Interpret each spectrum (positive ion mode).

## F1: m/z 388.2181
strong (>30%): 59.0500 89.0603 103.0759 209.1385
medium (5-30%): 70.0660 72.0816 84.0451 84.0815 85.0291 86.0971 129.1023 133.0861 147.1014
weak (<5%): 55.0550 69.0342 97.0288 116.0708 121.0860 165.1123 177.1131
C15H34NO10+; most likely C15H30O10 as [M+NH4]+. No structure assigned. Likely class: Organooxygen compounds. Collision energy 27.5.
Fragment ions: 59.0500: C3H7O+ | 85.0291: C4H5O2+ | 89.0603: C4H9O2+ | 103.0759: C5H11O2+ | 133.0861: C6H13O3+ | 147.1014: C7H15O3+ | 209.1385: C9H21O5+
Chance of each structure for C15H30O10 [M+NH4]+: COCCOCCOCCOCCOC1OC(CO)C(O)C(O)C1O (in silico), p=0.22 | not listed, p=0.78

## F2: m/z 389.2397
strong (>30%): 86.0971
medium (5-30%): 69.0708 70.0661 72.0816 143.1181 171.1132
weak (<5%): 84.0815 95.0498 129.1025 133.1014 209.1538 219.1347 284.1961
C17H33N4O6+; most likely C17H32N4O6 as [M+H]+. No structure assigned. Collision energy 27.5.
Fragment ions: 69.0708: C5H9+ | 70.0661: C4H8N+ | 72.0816: C4H10N+ | 84.0815: C5H10N+ | 86.0971: C5H12N+ | 143.1181: C7H15N2O+ | 171.1132: C8H15N2O2+ | 219.1347: C9H19N2O4+

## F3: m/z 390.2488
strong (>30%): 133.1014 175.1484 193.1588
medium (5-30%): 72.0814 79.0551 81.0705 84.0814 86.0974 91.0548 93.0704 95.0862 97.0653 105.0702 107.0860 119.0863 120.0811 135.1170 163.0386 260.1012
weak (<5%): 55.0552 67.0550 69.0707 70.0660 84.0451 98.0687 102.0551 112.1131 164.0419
C19H36NO7+; most likely C19H32O7 as [M+NH4]+. No structure assigned. Likely class: Prenol lipids. Collision energy 27.5.
Fragment ions: 69.0707: C5H9+ | 79.0551: C6H7+ | 81.0705: C6H9+ | 91.0548: C7H7+ | 93.0704: C7H9+ | 95.0862: C7H11+ | 97.0653: C6H9O+ | 105.0702: C8H9+ | 107.0860: C8H11+ | 119.0863: C9H11+ | 133.1014: C10H13+ | 135.1170: C10H15+ | 163.0386: C9H7O3+ | 175.1484: C13H19+ | 193.1588: C13H21O+

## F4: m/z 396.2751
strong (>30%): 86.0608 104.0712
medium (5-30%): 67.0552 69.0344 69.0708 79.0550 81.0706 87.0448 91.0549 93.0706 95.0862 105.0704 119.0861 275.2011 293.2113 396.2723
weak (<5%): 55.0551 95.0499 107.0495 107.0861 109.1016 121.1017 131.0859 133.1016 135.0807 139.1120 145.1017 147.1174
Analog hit: FA 18:3 amide of gamma-aminobutyric acid | [M+H]+ | delta +31.9898 | +O2. Likely C22H37NO5, observed as [M+H]+. Most simply two more oxygens, position undetermined. Treat the relationship as a lead only. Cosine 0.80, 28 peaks. Collision energy 27.5.
Fragment ions: 79.0550: C6H7+ | 81.0706: C6H9+ | 86.0608: C4H8NO+ | 87.0448: C4H7O2+ | 91.0549: C7H7+ | 93.0706: C7H9+ | 95.0499: C6H7O+ | 95.0862: C7H11+ | 104.0712: C4H10NO2+ | 105.0704: C8H9+ | 107.0861: C8H11+ | 109.1016: C8H13+ | 119.0861: C9H11+ | 121.1017: C9H13+ | 131.0859: C10H11+ | 133.1016: C10H13+ | 135.0807: C9H11O+ | 145.1017: C11H13+ | 147.1174: C11H15+ | 275.2011: C18H27O2+ | 293.2113: C18H29O3+ | 396.2723: C22H38NO5+ precursor

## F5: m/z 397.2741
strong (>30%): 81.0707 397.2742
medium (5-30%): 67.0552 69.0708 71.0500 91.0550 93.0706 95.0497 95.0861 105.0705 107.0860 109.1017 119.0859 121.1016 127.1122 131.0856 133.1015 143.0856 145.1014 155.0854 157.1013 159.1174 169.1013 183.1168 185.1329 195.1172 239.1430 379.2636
Composition C26H37O3+; not identified further. Collision energy 27.5.
Fragment ions: 67.0552: C5H7+ | 69.0708: C5H9+ | 71.0500: C4H7O+ | 81.0707: C6H9+ | 91.0550: C7H7+ | 93.0706: C7H9+ | 95.0497: C6H7O+ | 95.0861: C7H11+ | 105.0705: C8H9+ | 107.0860: C8H11+ | 109.1017: C8H13+ | 119.0859: C9H11+ | 121.1016: C9H13+ | 127.1122: C8H15O+ | 131.0856: C10H11+ | 133.1015: C10H13+ | 143.0856: C11H11+ | 145.1014: C11H13+ | 155.0854: C12H11+ | 157.1013: C12H13+ | 159.1174: C12H15+ | 169.1013: C13H13+ | 183.1168: C14H15+ | 185.1329: C14H17+ | 195.1172: C15H15+ | 239.1430: C17H19O+ | 379.2636: C26H35O2+ loss of H2O | 397.2742: C26H37O3+ precursor

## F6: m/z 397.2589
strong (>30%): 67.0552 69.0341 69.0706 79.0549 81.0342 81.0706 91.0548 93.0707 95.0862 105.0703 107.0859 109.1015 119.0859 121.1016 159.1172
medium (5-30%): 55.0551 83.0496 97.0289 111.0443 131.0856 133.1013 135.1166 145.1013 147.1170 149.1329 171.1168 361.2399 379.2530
Composition C22H37O6+; not identified further. Collision energy 27.5.
Fragment ions: 55.0551: C4H7+ | 67.0552: C5H7+ | 69.0341: C4H5O+ | 69.0706: C5H9+ | 79.0549: C6H7+ | 81.0342: C5H5O+ | 81.0706: C6H9+ | 83.0496: C5H7O+ | 91.0548: C7H7+ | 93.0707: C7H9+ | 95.0862: C7H11+ | 97.0289: C5H5O2+ | 105.0703: C8H9+ | 107.0859: C8H11+ | 109.1015: C8H13+ | 111.0443: C6H7O2+ | 119.0859: C9H11+ | 121.1016: C9H13+ | 131.0856: C10H11+ | 133.1013: C10H13+ | 135.1166: C10H15+ | 145.1013: C11H13+ | 147.1170: C11H15+ | 149.1329: C11H17+ | 159.1172: C12H15+ | 171.1168: C13H15+

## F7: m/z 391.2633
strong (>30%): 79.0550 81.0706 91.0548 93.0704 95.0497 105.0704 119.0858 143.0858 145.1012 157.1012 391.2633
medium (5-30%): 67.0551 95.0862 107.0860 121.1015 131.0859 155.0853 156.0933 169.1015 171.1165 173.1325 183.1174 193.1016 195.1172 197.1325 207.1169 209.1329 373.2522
Level 4: C27H35O2+. Collision energy 27.5.
Fragment ions: 67.0551: C5H7+ | 79.0550: C6H7+ | 81.0706: C6H9+ | 91.0548: C7H7+ | 93.0704: C7H9+ | 95.0497: C6H7O+ | 95.0862: C7H11+ | 105.0704: C8H9+ | 107.0860: C8H11+ | 119.0858: C9H11+ | 121.1015: C9H13+ | 131.0859: C10H11+ | 143.0858: C11H11+ | 145.1012: C11H13+ | 155.0853: C12H11+ | 156.0933: C12H12+• | 157.1012: C12H13+ | 169.1015: C13H13+ | 171.1165: C13H15+ | 173.1325: C13H17+ | 183.1174: C14H15+ | 193.1016: C15H13+ | 195.1172: C15H15+ | 197.1325: C15H17+ | 207.1169: C16H15+ | 209.1329: C16H17+ | 391.2633: C27H35O2+ precursor

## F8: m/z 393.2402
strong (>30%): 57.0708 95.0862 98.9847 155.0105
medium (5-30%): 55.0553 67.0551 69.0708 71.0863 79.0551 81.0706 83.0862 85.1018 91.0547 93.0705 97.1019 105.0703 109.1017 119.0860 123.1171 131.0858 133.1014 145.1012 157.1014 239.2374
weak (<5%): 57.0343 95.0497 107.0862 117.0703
Composition C19H38O6P+; not identified further. Likely class: Glycerophospholipids. Collision energy 27.5.
Fragment ions: 55.0553: C4H7+ | 57.0343: C3H5O+ | 57.0708: C4H9+ | 67.0551: C5H7+ | 69.0708: C5H9+ | 71.0863: C5H11+ | 79.0551: C6H7+ | 81.0706: C6H9+ | 83.0862: C6H11+ | 85.1018: C6H13+ | 91.0547: C7H7+ | 93.0705: C7H9+ | 95.0497: C6H7O+ | 95.0862: C7H11+ | 97.1019: C7H13+ | 98.9847: H4O4P+ | 105.0703: C8H9+ | 107.0862: C8H11+ | 109.1017: C8H13+ | 117.0703: C9H9+ | 119.0860: C9H11+ | 123.1171: C9H15+ | 131.0858: C10H11+ | 133.1014: C10H13+ | 145.1012: C11H13+ | 155.0105: C3H8O5P+ | 157.1014: C12H13+ | 239.2374: C16H31O+
Chance of each structure for C19H37O6P [M+H]+: CPA(16:0/0:0), CCCCCCCCCCCCCCCC(=O)OCC1COP(=O)(O)O1, p=0.30 | not listed, p=0.70

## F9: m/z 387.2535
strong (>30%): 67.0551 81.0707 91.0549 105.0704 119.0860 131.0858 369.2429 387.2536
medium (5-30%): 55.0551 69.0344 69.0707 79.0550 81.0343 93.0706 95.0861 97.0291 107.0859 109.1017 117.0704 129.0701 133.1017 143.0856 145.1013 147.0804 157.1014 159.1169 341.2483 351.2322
Composition C24H35O4+; not identified further. Collision energy 27.5.
Fragment ions: 55.0551: C4H7+ | 67.0551: C5H7+ | 69.0344: C4H5O+ | 69.0707: C5H9+ | 79.0550: C6H7+ | 81.0343: C5H5O+ | 81.0707: C6H9+ | 91.0549: C7H7+ | 93.0706: C7H9+ | 95.0861: C7H11+ | 97.0291: C5H5O2+ | 105.0704: C8H9+ | 107.0859: C8H11+ | 109.1017: C8H13+ | 117.0704: C9H9+ | 119.0860: C9H11+ | 129.0701: C10H9+ | 131.0858: C10H11+ | 133.1017: C10H13+ | 143.0856: C11H11+ | 145.1013: C11H13+ | 147.0804: C10H11O+ | 157.1014: C12H13+ | 159.1169: C12H15+ | 341.2483: C23H33O2+ loss of CH2O2 | 351.2322: C24H31O2+ loss of 2 H2O | 369.2429: C24H33O3+ loss of H2O | 387.2536: C24H35O4+ precursor

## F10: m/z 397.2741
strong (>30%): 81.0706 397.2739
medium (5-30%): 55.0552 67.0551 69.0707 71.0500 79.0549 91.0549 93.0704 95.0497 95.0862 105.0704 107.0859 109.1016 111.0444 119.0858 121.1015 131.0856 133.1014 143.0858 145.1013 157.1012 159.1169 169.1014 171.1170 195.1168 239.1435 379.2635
Composition C26H37O3+; not identified further. Collision energy 27.5.
Fragment ions: 55.0552: C4H7+ | 67.0551: C5H7+ | 69.0707: C5H9+ | 71.0500: C4H7O+ | 79.0549: C6H7+ | 81.0706: C6H9+ | 91.0549: C7H7+ | 93.0704: C7H9+ | 95.0497: C6H7O+ | 95.0862: C7H11+ | 105.0704: C8H9+ | 107.0859: C8H11+ | 109.1016: C8H13+ | 111.0444: C6H7O2+ | 119.0858: C9H11+ | 121.1015: C9H13+ | 131.0856: C10H11+ | 133.1014: C10H13+ | 143.0858: C11H11+ | 145.1013: C11H13+ | 157.1012: C12H13+ | 159.1169: C12H15+ | 169.1014: C13H13+ | 171.1170: C13H15+ | 195.1168: C15H15+ | 239.1435: C17H19O+ | 379.2635: C26H35O2+ loss of H2O | 397.2739: C26H37O3+ precursor

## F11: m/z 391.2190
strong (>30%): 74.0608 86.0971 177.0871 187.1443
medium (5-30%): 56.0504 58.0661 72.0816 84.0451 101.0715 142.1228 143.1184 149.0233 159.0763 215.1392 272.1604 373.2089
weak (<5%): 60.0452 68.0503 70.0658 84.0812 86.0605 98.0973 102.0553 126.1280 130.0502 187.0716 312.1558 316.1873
C16H31N4O7+; most likely C16H30N4O7 as [M+H]+. No structure assigned. Likely class: Polypeptides. Collision energy 27.5.
Fragment ions: 56.0504: C3H6N+ | 58.0661: C3H8N+ | 72.0816: C4H10N+ | 74.0608: C3H8NO+ | 84.0451: C4H6NO+ | 84.0812: C5H10N+ | 86.0971: C5H12N+ | 101.0715: C4H9N2O+ | 142.1228: C8H16NO+ | 143.1184: C7H15N2O+ | 149.0233: C8H5O3+ | 159.0763: C6H11N2O3+ | 177.0871: C6H13N2O4+ | 187.1443: C9H19N2O2+ | 215.1392: C10H19N2O3+ | 272.1604: C12H22N3O4+ | 373.2089: C16H29N4O6+ loss of H2O

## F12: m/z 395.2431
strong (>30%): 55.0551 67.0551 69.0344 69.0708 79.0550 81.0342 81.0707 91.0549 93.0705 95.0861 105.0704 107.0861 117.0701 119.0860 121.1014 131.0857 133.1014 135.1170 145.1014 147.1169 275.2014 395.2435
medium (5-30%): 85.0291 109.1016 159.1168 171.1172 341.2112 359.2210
Composition C22H35O6+; not identified further. Collision energy 27.5.
Fragment ions: 55.0551: C4H7+ | 67.0551: C5H7+ | 69.0344: C4H5O+ | 69.0708: C5H9+ | 79.0550: C6H7+ | 81.0342: C5H5O+ | 81.0707: C6H9+ | 85.0291: C4H5O2+ | 91.0549: C7H7+ | 93.0705: C7H9+ | 95.0861: C7H11+ | 105.0704: C8H9+ | 107.0861: C8H11+ | 109.1016: C8H13+ | 117.0701: C9H9+ | 119.0860: C9H11+ | 121.1014: C9H13+ | 131.0857: C10H11+ | 133.1014: C10H13+ | 135.1170: C10H15+ | 145.1014: C11H13+ | 147.1169: C11H15+ | 159.1168: C12H15+ | 171.1172: C13H15+ | 275.2014: C18H27O2+ | 341.2112: C22H29O3+ loss of 3 H2O | 395.2435: C22H35O6+ precursor

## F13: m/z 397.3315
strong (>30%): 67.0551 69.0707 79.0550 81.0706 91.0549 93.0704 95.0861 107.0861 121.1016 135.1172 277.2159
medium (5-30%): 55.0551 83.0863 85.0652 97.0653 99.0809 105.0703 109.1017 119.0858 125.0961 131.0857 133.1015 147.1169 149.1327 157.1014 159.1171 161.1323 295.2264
Composition C24H45O4+; not identified further. Collision energy 27.5.
Fragment ions: 55.0551: C4H7+ | 67.0551: C5H7+ | 69.0707: C5H9+ | 79.0550: C6H7+ | 81.0706: C6H9+ | 83.0863: C6H11+ | 85.0652: C5H9O+ | 91.0549: C7H7+ | 93.0704: C7H9+ | 95.0861: C7H11+ | 97.0653: C6H9O+ | 99.0809: C6H11O+ | 105.0703: C8H9+ | 107.0861: C8H11+ | 109.1017: C8H13+ | 119.0858: C9H11+ | 121.1016: C9H13+ | 125.0961: C8H13O+ | 131.0857: C10H11+ | 133.1015: C10H13+ | 135.1172: C10H15+ | 147.1169: C11H15+ | 149.1327: C11H17+ | 157.1014: C12H13+ | 159.1171: C12H15+ | 161.1323: C12H17+

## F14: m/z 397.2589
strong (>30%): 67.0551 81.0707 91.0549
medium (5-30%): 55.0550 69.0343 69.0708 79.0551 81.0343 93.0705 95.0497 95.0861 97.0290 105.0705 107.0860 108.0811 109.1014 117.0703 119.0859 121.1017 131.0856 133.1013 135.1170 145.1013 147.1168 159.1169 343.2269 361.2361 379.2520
Composition C22H37O6+; not identified further. Collision energy 27.5.
Fragment ions: 55.0550: C4H7+ | 67.0551: C5H7+ | 69.0343: C4H5O+ | 69.0708: C5H9+ | 79.0551: C6H7+ | 81.0343: C5H5O+ | 81.0707: C6H9+ | 91.0549: C7H7+ | 93.0705: C7H9+ | 95.0497: C6H7O+ | 95.0861: C7H11+ | 97.0290: C5H5O2+ | 105.0705: C8H9+ | 107.0860: C8H11+ | 109.1014: C8H13+ | 117.0703: C9H9+ | 119.0859: C9H11+ | 121.1017: C9H13+ | 131.0856: C10H11+ | 133.1013: C10H13+ | 135.1170: C10H15+ | 145.1013: C11H13+ | 147.1168: C11H15+ | 159.1169: C12H15+ | 343.2269: C22H31O3+ loss of 3 H2O

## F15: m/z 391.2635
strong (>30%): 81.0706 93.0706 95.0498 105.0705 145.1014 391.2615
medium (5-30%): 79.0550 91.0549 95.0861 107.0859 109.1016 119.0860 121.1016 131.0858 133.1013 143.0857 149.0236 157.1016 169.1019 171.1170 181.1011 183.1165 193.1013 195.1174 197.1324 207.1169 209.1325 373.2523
Unassigned. Collision energy 27.5.

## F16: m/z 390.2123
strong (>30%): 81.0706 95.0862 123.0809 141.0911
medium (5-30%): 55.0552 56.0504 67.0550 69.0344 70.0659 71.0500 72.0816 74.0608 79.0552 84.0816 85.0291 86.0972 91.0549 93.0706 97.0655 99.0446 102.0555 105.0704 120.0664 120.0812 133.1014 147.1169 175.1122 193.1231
Composition C18H32NO8+; not identified further. Collision energy 27.5.
Fragment ions: 55.0552: C4H7+ | 56.0504: C3H6N+ | 67.0550: C5H7+ | 69.0344: C4H5O+ | 70.0659: C4H8N+ | 71.0500: C4H7O+ | 72.0816: C4H10N+ | 74.0608: C3H8NO+ | 79.0552: C6H7+ | 81.0706: C6H9+ | 84.0816: C5H10N+ | 85.0291: C4H5O2+ | 86.0972: C5H12N+ | 91.0549: C7H7+ | 93.0706: C7H9+ | 95.0862: C7H11+ | 97.0655: C6H9O+ | 99.0446: C5H7O2+ | 102.0555: C4H8NO2+ | 105.0704: C8H9+ | 120.0664: C4H10NO3+ | 120.0812: C8H10N+ | 123.0809: C8H11O+ | 133.1014: C10H13+ | 141.0911: C8H13O2+ | 147.1169: C11H15+ | 175.1122: C12H15O+ | 193.1231: C12H17O2+

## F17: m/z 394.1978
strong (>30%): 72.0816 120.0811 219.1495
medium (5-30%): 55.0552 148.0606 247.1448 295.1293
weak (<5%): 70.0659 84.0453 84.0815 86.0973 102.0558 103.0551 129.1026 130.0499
C19H28N3O6+; most likely C19H27N3O6 as [M+H]+. No structure assigned. Collision energy 27.5.
Fragment ions: 55.0552: C4H7+ | 72.0816: C4H10N+ | 84.0815: C5H10N+ | 86.0973: C5H12N+ | 120.0811: C8H10N+ | 148.0606: C5H10NO4+ | 219.1495: C13H19N2O+ | 247.1448: C14H19N2O2+ | 295.1293: C14H19N2O5+ loss of C5H9NO
Chance of each structure for C19H27N3O6 [M+H]+: Phe-Val-Glu, CC(C)C(NC(=O)C(N)Cc1ccccc1)C(=O)NC(CCC(=O)O)C(=O)O, p=0.23 | Val-Phe-Glu, CC(C)C(N)C(=O)NC(Cc1ccccc1)C(=O)NC(CCC(=O)O)C(=O)O, p=0.05 | not listed, p=0.72

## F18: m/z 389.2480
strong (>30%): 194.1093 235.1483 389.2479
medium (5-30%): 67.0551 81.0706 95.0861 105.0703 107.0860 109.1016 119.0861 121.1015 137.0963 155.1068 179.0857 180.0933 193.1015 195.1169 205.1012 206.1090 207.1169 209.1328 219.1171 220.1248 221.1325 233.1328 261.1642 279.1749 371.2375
Tentative composition C27H33O2+. Collision energy 27.5.
Fragment ions: 67.0551: C5H7+ | 81.0706: C6H9+ | 95.0861: C7H11+ | 105.0703: C8H9+ | 107.0860: C8H11+ | 109.1016: C8H13+ | 119.0861: C9H11+ | 121.1015: C9H13+ | 137.0963: C9H13O+ | 155.1068: C9H15O2+ | 179.0857: C14H11+ | 193.1015: C15H13+ | 194.1093: C15H14+• | 195.1169: C15H15+ | 205.1012: C16H13+ | 207.1169: C16H15+ | 209.1328: C16H17+ | 219.1171: C17H15+ | 221.1325: C17H17+ | 233.1328: C18H17+ | 235.1483: C18H19+ | 261.1642: C20H21+ | 279.1749: C20H23O+ | 371.2375: C27H31O+ loss of H2O | 389.2479: C27H33O2+ precursor

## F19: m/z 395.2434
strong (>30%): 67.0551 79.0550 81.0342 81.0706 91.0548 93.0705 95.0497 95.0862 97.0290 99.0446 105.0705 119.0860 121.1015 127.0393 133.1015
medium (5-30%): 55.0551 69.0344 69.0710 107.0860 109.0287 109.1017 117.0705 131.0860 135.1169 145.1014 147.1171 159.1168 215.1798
Composition C22H35O6+; not identified further. Collision energy 27.5.
Fragment ions: 55.0551: C4H7+ | 67.0551: C5H7+ | 69.0344: C4H5O+ | 69.0710: C5H9+ | 79.0550: C6H7+ | 81.0342: C5H5O+ | 81.0706: C6H9+ | 91.0548: C7H7+ | 93.0705: C7H9+ | 95.0497: C6H7O+ | 95.0862: C7H11+ | 97.0290: C5H5O2+ | 99.0446: C5H7O2+ | 105.0705: C8H9+ | 107.0860: C8H11+ | 109.0287: C6H5O2+ | 109.1017: C8H13+ | 117.0705: C9H9+ | 119.0860: C9H11+ | 121.1015: C9H13+ | 127.0393: C6H7O3+ | 131.0860: C10H11+ | 133.1015: C10H13+ | 135.1169: C10H15+ | 145.1014: C11H13+ | 147.1171: C11H15+ | 159.1168: C12H15+ | 215.1798: C16H23+

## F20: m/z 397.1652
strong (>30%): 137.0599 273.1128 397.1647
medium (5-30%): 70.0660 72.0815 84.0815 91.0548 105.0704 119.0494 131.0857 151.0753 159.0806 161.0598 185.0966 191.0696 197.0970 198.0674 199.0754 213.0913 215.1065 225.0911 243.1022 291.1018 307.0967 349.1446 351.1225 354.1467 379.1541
The ion is best explained as C23H25O6+. Collision energy 27.5.
Fragment ions: 91.0548: C7H7+ | 105.0704: C8H9+ | 119.0494: C8H7O+ | 131.0857: C10H11+ | 137.0599: C8H9O2+ | 151.0753: C9H11O2+ | 159.0806: C11H11O+ | 161.0598: C10H9O2+ | 185.0966: C13H13O+ | 197.0970: C14H13O+ | 198.0674: C13H10O2+• | 199.0754: C13H11O2+ | 213.0913: C14H13O2+ | 215.1065: C14H15O2+ | 225.0911: C15H13O2+ | 243.1022: C15H15O3+ | 273.1128: C16H17O4+ | 291.1018: C19H15O3+ | 307.0967: C19H15O4+ loss of C4H10O2 | 349.1446: C22H21O4+ loss of CH4O2 | 351.1225: C21H19O5+ loss of C2H6O | 354.1467: C21H22O5+• | 379.1541: C23H23O5+ loss of H2O | 397.1647: C23H25O6+ precursor

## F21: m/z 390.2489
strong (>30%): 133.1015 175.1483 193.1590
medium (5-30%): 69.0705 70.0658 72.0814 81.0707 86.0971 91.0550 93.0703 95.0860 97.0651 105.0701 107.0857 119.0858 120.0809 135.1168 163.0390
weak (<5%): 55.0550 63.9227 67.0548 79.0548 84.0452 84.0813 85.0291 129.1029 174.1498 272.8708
Composition C19H36NO7+; not identified further. Collision energy 27.5.
Fragment ions: 69.0705: C5H9+ | 79.0548: C6H7+ | 81.0707: C6H9+ | 85.0291: C4H5O2+ | 91.0550: C7H7+ | 93.0703: C7H9+ | 95.0860: C7H11+ | 97.0651: C6H9O+ | 105.0701: C8H9+ | 107.0857: C8H11+ | 119.0858: C9H11+ | 133.1015: C10H13+ | 135.1168: C10H15+ | 163.0390: C9H7O3+ | 175.1483: C13H19+ | 193.1590: C13H21O+

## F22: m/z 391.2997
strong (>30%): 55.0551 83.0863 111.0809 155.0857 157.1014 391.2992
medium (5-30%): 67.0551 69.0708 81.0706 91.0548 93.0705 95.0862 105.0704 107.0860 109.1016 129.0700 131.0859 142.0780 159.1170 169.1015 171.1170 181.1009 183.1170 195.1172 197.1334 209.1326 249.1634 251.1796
Tentative composition C28H39O+. Collision energy 27.5.
Fragment ions: 55.0551: C4H7+ | 67.0551: C5H7+ | 69.0708: C5H9+ | 81.0706: C6H9+ | 83.0863: C6H11+ | 91.0548: C7H7+ | 93.0705: C7H9+ | 95.0862: C7H11+ | 105.0704: C8H9+ | 107.0860: C8H11+ | 109.1016: C8H13+ | 111.0809: C7H11O+ | 129.0700: C10H9+ | 131.0859: C10H11+ | 142.0780: C11H10+• | 155.0857: C12H11+ | 157.1014: C12H13+ | 159.1170: C12H15+ | 169.1015: C13H13+ | 171.1170: C13H15+ | 181.1009: C14H13+ | 183.1170: C14H15+ | 195.1172: C15H15+ | 197.1334: C15H17+ | 209.1326: C16H17+ | 251.1796: C19H23+ | 391.2992: C28H39O+ precursor

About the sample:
Species named by the depositors: Lycium chinense
Instrument: Q Exactive
Study: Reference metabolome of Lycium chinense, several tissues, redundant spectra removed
